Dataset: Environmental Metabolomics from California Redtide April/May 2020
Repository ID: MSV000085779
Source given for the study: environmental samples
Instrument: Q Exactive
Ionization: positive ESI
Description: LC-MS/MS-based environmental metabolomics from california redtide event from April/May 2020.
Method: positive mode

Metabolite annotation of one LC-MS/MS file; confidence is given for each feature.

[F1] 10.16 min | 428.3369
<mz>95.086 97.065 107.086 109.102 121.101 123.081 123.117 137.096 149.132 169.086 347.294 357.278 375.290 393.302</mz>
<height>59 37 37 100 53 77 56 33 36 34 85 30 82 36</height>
<annotation>"C7H11+" "C6H9O+" "C8H11+" "C8H13+" "" "" "C9H15+" "" "C11H17+" "C9H13O3+" "" "" "C24H39O3+ (2 H2O + NH3 lost)" "C24H41O4+ (H2O + NH3 lost)"</annotation>
Which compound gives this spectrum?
Ion formula C24H46NO5+; adduct and structure open. Confidence 0.99.

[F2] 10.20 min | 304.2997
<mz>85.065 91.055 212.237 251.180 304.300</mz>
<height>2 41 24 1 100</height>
<annotation>"" "C7H7+" "C14H30N+ (C7H8 lost)" "" "C21H38N+ (precursor)"</annotation>
Best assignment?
Ion formula C21H38N+; adduct and structure open. Class: Benzene and substituted derivatives. Confidence 1.00.

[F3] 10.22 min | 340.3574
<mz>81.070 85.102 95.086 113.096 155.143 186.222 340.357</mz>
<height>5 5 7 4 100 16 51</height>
<annotation>"C6H9+" "C6H13+" "C7H11+" "" "C10H19O+" "C12H28N+" "C22H46NO+ (precursor)"</annotation>
Annotation?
Ion formula C22H46NO+; adduct and structure open. Confidence 1.00.

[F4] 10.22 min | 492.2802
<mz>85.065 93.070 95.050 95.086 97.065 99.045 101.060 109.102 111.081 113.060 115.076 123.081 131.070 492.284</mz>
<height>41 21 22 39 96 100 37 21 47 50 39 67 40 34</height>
<annotation>"C5H9O+" "C7H9+" "C6H7O+" "C7H11+" "C6H9O+" "C5H7O2+" "C5H9O2+" "C8H13+" "C7H11O+" "C6H9O2+" "C6H11O2+" "" "C6H11O3+" "C23H42NO10+ (precursor)"</annotation>
What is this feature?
C23H42NO10+ fits the precursor and fragments; [M+NH4]+ of C23H38O10. Structure not assigned.

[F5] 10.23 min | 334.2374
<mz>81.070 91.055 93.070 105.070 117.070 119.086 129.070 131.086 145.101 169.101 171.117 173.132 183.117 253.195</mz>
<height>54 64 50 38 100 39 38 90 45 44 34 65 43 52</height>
<annotation>"C6H9+" "C7H7+" "C7H9+" "C8H9+" "C9H9+" "C9H11+" "C10H9+" "C10H11+" "C11H13+" "C13H13+" "C13H15+" "C13H17+" "C14H15+" ""</annotation>
Annotation?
C20H32NO3+; most likely C20H28O3 as [M+NH4]+. No structure assigned. Confidence 0.96.

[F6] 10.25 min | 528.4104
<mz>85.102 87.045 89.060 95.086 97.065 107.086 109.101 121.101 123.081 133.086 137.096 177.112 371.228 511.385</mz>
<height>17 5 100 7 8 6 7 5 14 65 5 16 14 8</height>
<annotation>"C6H13+" "C4H7O2+" "C4H9O2+" "C7H11+" "C6H9O+" "C8H11+" "C8H13+" "" "" "C6H13O3+" "" "C8H17O4+" "C16H35O9+" "C26H55O9+ (NH3 lost)"</annotation>
Which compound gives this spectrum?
C26H58NO9+; most likely C26H54O9 as [M+NH4]+. No structure assigned. Class: Organooxygen compounds. Confidence 0.98.
Possible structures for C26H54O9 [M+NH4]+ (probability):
- CCCCCCCCCCOCCOCCOCCOCCOCCOCCOCCOCCO, p=0.46
- CC(C)CCCCCCCOCCOCCOCCOCCOCCOCCOCCOCCO, p=0.05
- something else, p=0.49

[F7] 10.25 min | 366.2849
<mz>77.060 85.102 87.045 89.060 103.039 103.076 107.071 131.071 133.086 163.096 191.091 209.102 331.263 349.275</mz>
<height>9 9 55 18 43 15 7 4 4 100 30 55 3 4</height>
<annotation>"C3H9O2+" "C6H13+" "C4H7O2+" "C4H9O2+" "C4H7O3+" "C5H11O2+" "C4H11O3+" "C6H11O3+" "C6H13O3+" "C7H15O4+" "C8H15O5+" "C8H17O6+" "" ""</annotation>
Best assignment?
C18H40NO6+; most likely C18H36O6 as [M+NH4]+. No structure assigned. Confidence 0.94.
Possible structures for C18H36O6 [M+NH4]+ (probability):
- 2-[2-[2-(2-decoxyethoxy)ethoxy]ethoxy]acetic acid, CCCCCCCCCCOCCOCCOCCOCC(=O)O, p=0.44
- something else, p=0.56

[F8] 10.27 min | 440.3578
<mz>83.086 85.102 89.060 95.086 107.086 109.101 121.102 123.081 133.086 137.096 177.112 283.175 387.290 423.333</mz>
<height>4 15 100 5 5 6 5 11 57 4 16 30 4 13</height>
<annotation>"" "C6H13+" "C4H9O2+" "C7H11+" "C8H11+" "C8H13+" "" "" "C6H13O3+" "" "C8H17O4+" "" "" "C22H47O7+ (NH3 lost)"</annotation>
Which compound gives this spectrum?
C22H50NO7+; most likely C22H46O7 as [M+NH4]+. No structure assigned. Class: Organooxygen compounds. Confidence 0.95.
Possible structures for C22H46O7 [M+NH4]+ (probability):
- CCCCCCCCCCOCCOCCOCCOCCOCCOCCO, p=0.45
- CC(C)CCCCCCCOCCOCCOCCOCCOCCOCCO, p=0.06
- something else, p=0.49

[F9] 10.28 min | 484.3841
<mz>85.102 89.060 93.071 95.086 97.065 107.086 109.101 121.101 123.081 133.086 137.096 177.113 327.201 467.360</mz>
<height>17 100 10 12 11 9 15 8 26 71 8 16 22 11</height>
<annotation>"C6H13+" "C4H9O2+" "C7H9+" "C7H11+" "C6H9O+" "C8H11+" "C8H13+" "" "" "C6H13O3+" "" "C8H17O4+" "C14H31O8+" "C24H51O8+ (NH3 lost)"</annotation>
Which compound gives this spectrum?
C24H54NO8+; most likely C24H50O8 as [M+NH4]+. No structure assigned. Class: Organooxygen compounds. Confidence 0.95.
Possible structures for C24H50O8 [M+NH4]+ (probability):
- CCCCCCCCCCOCCOCCOCCOCCOCCOCCOCCO, p=0.50
- something else, p=0.50

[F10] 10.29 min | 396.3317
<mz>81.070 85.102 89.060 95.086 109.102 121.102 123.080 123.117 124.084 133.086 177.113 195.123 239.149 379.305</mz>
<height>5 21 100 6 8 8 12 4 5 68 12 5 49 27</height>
<annotation>"C6H9+" "C6H13+" "C4H9O2+" "C7H11+" "C8H13+" "" "" "C9H15+" "" "C6H13O3+" "C8H17O4+" "C8H19O5+" "C10H23O6+" ""</annotation>
What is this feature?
C20H46NO6+; most likely C20H42O6 as [M+NH4]+. No structure assigned. Class: Organooxygen compounds. Confidence 0.93.
Possible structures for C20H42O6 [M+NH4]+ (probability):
- 2-[2-[2-[2-(2-decoxyethoxy)ethoxy]ethoxy]ethoxy]ethanol, CCCCCCCCCCOCCOCCOCCOCCOCCO, p=0.52
- CCCCC(C)CCCCOCCOCCOCCOCCOCCO, p=0.06
- CCCCCCC(C)CCOCCOCCOCCOCCOCCO, p=0.05
- CC(C)CCCCCCCOCCOCCOCCOCCOCCO, p=0.04
- CCCCCC(C)CCCOCCOCCOCCOCCOCCO, p=0.04
- something else, p=0.29

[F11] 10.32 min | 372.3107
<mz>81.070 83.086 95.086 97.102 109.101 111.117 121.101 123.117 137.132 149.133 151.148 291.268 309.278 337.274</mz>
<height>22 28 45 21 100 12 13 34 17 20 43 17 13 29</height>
<annotation>"C6H9+" "C6H11+" "C7H11+" "C7H13+" "C8H13+" "C8H15+" "" "C9H15+" "C10H17+" "C11H17+" "C11H19+" "" "" ""</annotation>
What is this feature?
C21H42NO4+; most likely C21H38O4 as [M+NH4]+. No structure assigned. Confidence 0.98.

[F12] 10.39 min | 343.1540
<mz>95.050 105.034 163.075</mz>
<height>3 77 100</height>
<annotation>"" "C7H5O+" "C10H11O2+"</annotation>
What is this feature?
Ion formula C20H23O5+; adduct and structure open. Class: Benzene and substituted derivatives. Confidence 0.99.

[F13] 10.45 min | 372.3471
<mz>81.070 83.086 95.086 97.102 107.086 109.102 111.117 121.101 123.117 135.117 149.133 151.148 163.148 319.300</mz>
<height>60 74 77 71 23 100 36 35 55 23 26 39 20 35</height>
<annotation>"C6H9+" "C6H11+" "C7H11+" "C7H13+" "C8H11+" "C8H13+" "C8H15+" "" "C9H15+" "C10H15+" "C11H17+" "C11H19+" "C12H19+" "C22H39O+ (2 H2O + NH3 lost)"</annotation>
Annotation?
Ion formula C22H46NO3+; adduct and structure open. Confidence 1.00.

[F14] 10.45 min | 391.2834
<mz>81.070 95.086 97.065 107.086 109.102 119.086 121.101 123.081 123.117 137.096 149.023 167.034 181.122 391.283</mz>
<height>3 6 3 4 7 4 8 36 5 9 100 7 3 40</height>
<annotation>"" "C7H11+" "" "" "C8H13+" "" "" "" "C9H15+" "" "C8H5O3+" "C8H7O4+" "" "C24H39O4+ (precursor)"</annotation>
What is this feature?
Ion formula C24H39O4+; adduct and structure open. Confidence 1.00.

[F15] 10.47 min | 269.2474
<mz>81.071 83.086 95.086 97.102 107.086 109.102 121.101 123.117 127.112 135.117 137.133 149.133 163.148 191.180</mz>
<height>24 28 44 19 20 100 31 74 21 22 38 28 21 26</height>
<annotation>"C6H9+" "C6H11+" "C7H11+" "C7H13+" "C8H11+" "C8H13+" "" "C9H15+" "C8H15O+" "C10H15+" "C10H17+" "" "" "C14H23+ (C3H10O2 lost)"</annotation>
Which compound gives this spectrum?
C17H33O2+; most likely C17H32O2 as [M+H]+. No structure assigned. Confidence 0.83.

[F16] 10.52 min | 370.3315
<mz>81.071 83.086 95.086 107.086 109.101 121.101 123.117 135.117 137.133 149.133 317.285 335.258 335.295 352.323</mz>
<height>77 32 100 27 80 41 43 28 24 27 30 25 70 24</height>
<annotation>"C6H9+" "C6H11+" "C7H11+" "C8H11+" "C8H13+" "" "C9H15+" "C10H15+" "C10H17+" "C11H17+" "C22H37O+ (2 H2O + NH3 lost)" "" "C22H39O2+ (H2O + NH3 lost)" "C22H42NO2+ (H2O lost)"</annotation>
Which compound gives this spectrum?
Ion formula C22H44NO3+; adduct and structure open. Confidence 0.99.

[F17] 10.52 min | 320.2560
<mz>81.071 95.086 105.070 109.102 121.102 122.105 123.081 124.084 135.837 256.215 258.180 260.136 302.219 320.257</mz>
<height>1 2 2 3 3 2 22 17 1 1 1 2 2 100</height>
<annotation>"C6H9+" "C7H11+" "C8H9+" "C8H13+" "" "" "" "" "" "" "" "" "" "C18H35NNaO2+ (precursor)"</annotation>
What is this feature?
Ion formula C18H35NNaO2+; adduct and structure open. Class: Fatty Acyls. This ion alone may not settle the call. Confidence 0.95.

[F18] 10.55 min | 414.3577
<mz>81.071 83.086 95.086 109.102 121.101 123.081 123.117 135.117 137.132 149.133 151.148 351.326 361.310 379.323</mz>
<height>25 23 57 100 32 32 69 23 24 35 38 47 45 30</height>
<annotation>"C6H9+" "C6H11+" "C7H11+" "C8H13+" "" "" "C9H15+" "C10H15+" "C10H17+" "C11H17+" "C11H19+" "C23H43O2+ (CH5NO2 lost)" "C24H41O2+ (2 H2O + NH3 lost)" "C24H43O3+ (H2O + NH3 lost)"</annotation>
Best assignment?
Ion formula C24H48NO4+; adduct and structure open. Confidence 1.00.

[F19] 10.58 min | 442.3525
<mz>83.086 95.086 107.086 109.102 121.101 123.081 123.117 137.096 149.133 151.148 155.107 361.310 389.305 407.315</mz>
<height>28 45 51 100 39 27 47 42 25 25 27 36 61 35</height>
<annotation>"C6H11+" "C7H11+" "C8H11+" "C8H13+" "" "" "C9H15+" "" "C11H17+" "C11H19+" "C9H15O2+" "" "" ""</annotation>
What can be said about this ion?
C25H48NO5+; most likely C25H44O5 as [M+NH4]+. No structure assigned. Confidence 0.94.

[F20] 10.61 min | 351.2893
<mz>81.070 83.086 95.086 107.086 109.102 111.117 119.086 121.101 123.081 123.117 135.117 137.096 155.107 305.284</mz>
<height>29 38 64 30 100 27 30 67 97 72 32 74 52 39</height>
<annotation>"C6H9+" "C6H11+" "C7H11+" "C8H11+" "C8H13+" "C8H15+" "C9H11+" "" "" "C9H15+" "C10H15+" "" "C9H15O2+" "C21H37O+ (CH2O2 lost)"</annotation>
Which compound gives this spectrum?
Ion formula C22H39O3+; adduct and structure open. Confidence 0.98.

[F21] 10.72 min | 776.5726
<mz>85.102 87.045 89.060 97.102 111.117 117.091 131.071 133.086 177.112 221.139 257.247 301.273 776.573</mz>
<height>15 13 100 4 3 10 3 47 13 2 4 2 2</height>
<annotation>"C6H13+" "C4H7O2+" "C4H9O2+" "C7H13+" "" "C6H13O2+" "" "C6H13O3+" "C8H17O4+" "" "" "" "C38H82NO14+ (precursor)"</annotation>
Best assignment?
C38H82NO14+; most likely C38H78O14 as [M+NH4]+. No structure assigned. Class: Organooxygen compounds. Confidence 0.91.
Possible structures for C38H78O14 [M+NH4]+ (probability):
- CCCCCCCCCCCCOCCOCCOCCOCCOCCOCCOCCOCCOCCOCCOCCOCCOCCO, p=0.30
- something else, p=0.70

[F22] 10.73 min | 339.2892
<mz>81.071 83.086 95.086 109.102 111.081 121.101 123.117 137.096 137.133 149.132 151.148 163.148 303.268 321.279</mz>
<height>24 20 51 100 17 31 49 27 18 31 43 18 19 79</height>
<annotation>"C6H9+" "C6H11+" "C7H11+" "C8H13+" "C7H11O+" "" "C9H15+" "" "C10H17+" "C11H17+" "C11H19+" "C12H19+" "" "C21H37O2+ (H2O lost)"</annotation>
Identity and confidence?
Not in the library, but it fragments like FA 18:2 offset by +58.0419 = +C3H6O. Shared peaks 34, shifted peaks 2. So [M+H]+ of C21H38O3. The formula is firmer than the structure.

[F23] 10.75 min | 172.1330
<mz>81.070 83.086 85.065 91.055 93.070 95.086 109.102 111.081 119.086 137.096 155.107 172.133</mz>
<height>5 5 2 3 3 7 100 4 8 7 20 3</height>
<annotation>"C6H9+ (C3H9NO2 lost)" "C6H11+ (C3H7NO2 lost)" "" "" "" "C7H11+ (C2H7NO2 lost)" "C8H13+ (CH5NO2 lost)" "C7H11O+ (C2H7NO lost)" "C9H11+ (2 H2O + NH3 lost)" "" "C9H15O2+ (NH3 lost)" "C9H18NO2+ (precursor)"</annotation>
Which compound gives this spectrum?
C9H18NO2+; most likely C9H14O2 as [M+NH4]+. No structure assigned. Confidence 0.83.

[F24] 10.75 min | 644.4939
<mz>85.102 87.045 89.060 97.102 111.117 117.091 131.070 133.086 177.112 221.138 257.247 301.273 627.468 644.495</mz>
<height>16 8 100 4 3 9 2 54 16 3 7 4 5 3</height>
<annotation>"C6H13+" "C4H7O2+" "C4H9O2+" "C7H13+" "C8H15+" "C6H13O2+" "C6H11O3+" "C6H13O3+" "C8H17O4+" "C10H21O5+" "" "" "C32H67O11+ (NH3 lost)" "C32H70NO11+ (precursor)"</annotation>
What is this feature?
Level 3: related to the [M+NH4]+ ion of Polidocanol, CCCCCCCCCCCCOCCOCCOCCOCCOCCOCCOCCOCCOCCO, with +C2H4O (+44.0262 Da). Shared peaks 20, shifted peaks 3. Ion C32H70NO11+, neutral C32H66O11. Treat the relationship as a lead only.

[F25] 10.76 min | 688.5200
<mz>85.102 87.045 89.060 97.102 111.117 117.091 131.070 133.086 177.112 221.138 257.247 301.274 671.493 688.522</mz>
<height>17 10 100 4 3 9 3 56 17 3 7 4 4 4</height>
<annotation>"C6H13+" "C4H7O2+" "C4H9O2+" "C7H13+" "C8H15+" "C6H13O2+" "C6H11O3+" "C6H13O3+" "C8H17O4+" "" "C16H33O2+" "C18H37O3+" "" "C34H74NO12+ (precursor)"</annotation>
Annotation?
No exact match. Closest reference: Polidocanol, CCCCCCCCCCCCOCCOCCOCCOCCOCCOCCOCCOCCOCCO ([M+NH4]+ 600.4681), shifted by +88.0524 (+C4H8O2). (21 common, 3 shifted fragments) That gives C34H70O12 ([M+NH4]+). The formula is firmer than the structure.

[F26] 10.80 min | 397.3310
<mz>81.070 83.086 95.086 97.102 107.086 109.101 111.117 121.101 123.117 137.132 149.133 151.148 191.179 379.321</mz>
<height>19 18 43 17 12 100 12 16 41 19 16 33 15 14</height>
<annotation>"C6H9+" "C6H11+" "C7H11+" "C7H13+" "C8H11+" "C8H13+" "C8H15+" "" "C9H15+" "C10H17+" "C11H17+" "C11H19+" "C14H23+" "C24H43O3+ (H2O lost)"</annotation>
Best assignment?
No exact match. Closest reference: FA 20:2 ([M+H]+ 309.2788), shifted by +88.0524 (+C4H8O2). (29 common, 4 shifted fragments) Formula C24H44O4, [M+H]+. The scaffold is a hypothesis.

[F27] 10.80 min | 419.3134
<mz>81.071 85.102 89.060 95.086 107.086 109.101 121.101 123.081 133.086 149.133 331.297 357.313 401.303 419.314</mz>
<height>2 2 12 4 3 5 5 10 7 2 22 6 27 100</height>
<annotation>"C6H9+" "C6H13+" "" "C7H11+" "C8H11+" "C8H13+" "" "" "" "C11H17+" "" "C23H42NaO+ (CH2O3 lost)" "C24H42NaO3+ (H2O lost)" "C24H44NaO4+ (precursor)"</annotation>
Identity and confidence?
C24H44NaO4+; most likely C24H44O4 as [M+Na]+. No structure assigned. Confidence 0.97.

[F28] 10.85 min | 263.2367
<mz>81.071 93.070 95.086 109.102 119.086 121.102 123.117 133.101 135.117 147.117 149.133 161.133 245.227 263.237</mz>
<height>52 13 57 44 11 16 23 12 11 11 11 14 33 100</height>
<annotation>"C6H9+" "C7H9+" "C7H11+" "C8H13+" "C9H11+" "" "C9H15+" "C10H13+" "C10H15+" "C11H15+" "C11H17+" "C12H17+" "C18H29+ (H2O lost)" "C18H31O+ (precursor)"</annotation>
Best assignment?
Ion formula C18H31O+; adduct and structure open. Class: Fatty Acyls. Confidence 1.00.

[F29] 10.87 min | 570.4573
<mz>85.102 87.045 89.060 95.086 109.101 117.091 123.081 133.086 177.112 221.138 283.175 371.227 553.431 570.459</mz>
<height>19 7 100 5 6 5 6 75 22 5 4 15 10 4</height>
<annotation>"C6H13+" "C4H7O2+" "C4H9O2+" "" "" "C6H13O2+" "" "C6H13O3+" "C8H17O4+" "C10H21O5+" "" "" "C29H61O9+ (NH3 lost)" "C29H64NO9+ (precursor)"</annotation>
What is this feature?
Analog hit: Polidocanol | CCCCCCCCCCCCOCCOCCOCCOCCOCCOCCOCCOCCOCCO | [M+NH4]+ | delta -30.0106 | -CH2O. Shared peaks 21, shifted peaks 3. That gives C29H60O9 ([M+NH4]+). The formula is firmer than the structure.

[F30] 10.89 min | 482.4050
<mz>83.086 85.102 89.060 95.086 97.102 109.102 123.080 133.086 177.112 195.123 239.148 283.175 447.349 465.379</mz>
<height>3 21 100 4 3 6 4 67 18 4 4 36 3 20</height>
<annotation>"" "C6H13+" "" "C7H11+" "" "C8H13+" "" "" "" "" "" "" "" "C25H53O7+ (NH3 lost)"</annotation>
What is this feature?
C25H56NO7+; most likely C25H52O7 as [M+NH4]+. No structure assigned. Class: Organooxygen compounds. Confidence 0.98.
Possible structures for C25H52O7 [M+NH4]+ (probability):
- CCCCCCCCCCCCCOCCOCCOCCOCCOCCOCCO, p=0.30
- CC(C)CCCCCCCCCCOCCOCCOCCOCCOCCOCCO, p=0.09
- something else, p=0.61

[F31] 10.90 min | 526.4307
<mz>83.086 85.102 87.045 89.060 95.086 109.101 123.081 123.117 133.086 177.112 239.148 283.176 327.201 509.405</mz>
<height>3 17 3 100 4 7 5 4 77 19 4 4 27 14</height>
<annotation>"" "C6H13+" "" "" "C7H11+" "C8H13+" "" "C9H15+" "" "" "" "" "" "C27H57O8+ (NH3 lost)"</annotation>
What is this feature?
C27H60NO8+; most likely C27H56O8 as [M+NH4]+. No structure assigned. Class: Organooxygen compounds. Confidence 0.96.
Possible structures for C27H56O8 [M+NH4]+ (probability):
- CCCCCCCCCCCCCOCCOCCOCCOCCOCCOCCOCCO, p=0.19
- CCCCCCCCCCCC(C)OCCOCCOCCOCCOCCOCCOCCO (in silico), p=0.10
- something else, p=0.71

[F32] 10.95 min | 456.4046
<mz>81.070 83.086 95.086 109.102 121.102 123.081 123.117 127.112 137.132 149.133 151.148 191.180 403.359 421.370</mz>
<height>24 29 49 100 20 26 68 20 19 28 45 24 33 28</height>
<annotation>"C6H9+" "C6H11+" "C7H11+" "C8H13+" "" "" "C9H15+" "C8H15O+" "C10H17+" "C11H17+" "C11H19+" "C14H23+" "C27H47O2+ (2 H2O + NH3 lost)" ""</annotation>
Which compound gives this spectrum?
C27H54NO4+; most likely C27H50O4 as [M+NH4]+. No structure assigned. Confidence 0.93.

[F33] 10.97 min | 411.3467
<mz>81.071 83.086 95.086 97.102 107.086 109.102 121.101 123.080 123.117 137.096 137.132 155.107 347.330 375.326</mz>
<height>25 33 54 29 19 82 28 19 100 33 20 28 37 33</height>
<annotation>"C6H9+" "C6H11+" "C7H11+" "C7H13+" "C8H11+" "C8H13+" "" "" "C9H15+" "" "C10H17+" "C9H15O2+" "" "C25H43O2+ (2 H2O lost)"</annotation>
Which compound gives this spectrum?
C25H47O4+; most likely C25H46O4 as [M+H]+. No structure assigned. Confidence 0.85.
